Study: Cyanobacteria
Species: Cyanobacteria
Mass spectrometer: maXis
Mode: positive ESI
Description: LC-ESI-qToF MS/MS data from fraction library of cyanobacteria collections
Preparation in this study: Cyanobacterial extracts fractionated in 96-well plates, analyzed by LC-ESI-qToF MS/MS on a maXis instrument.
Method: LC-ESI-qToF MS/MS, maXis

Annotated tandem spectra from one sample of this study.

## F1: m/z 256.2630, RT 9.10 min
97.102:6[C7H13+] 139.992:5 238.253:8[C16H32N+ (loss of H2O)] 256.263:100[precursor]
ID: Composition C16H34NO+; not identified further. (p = 0.98)

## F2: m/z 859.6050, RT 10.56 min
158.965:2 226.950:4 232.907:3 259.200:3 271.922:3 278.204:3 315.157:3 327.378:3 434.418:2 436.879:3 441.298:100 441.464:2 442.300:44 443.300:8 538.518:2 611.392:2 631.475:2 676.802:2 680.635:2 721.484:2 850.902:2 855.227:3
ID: Composition C52H84NaO8+; not identified further. Class: Benzene and substituted derivatives. (p = 0.98)

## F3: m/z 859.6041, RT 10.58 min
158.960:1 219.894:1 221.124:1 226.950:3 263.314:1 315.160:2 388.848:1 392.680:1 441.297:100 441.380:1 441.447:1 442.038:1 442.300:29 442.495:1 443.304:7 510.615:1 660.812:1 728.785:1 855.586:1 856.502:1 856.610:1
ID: Composition C52H84NaO8+; not identified further. Class: Benzene and substituted derivatives. (p = 0.99)
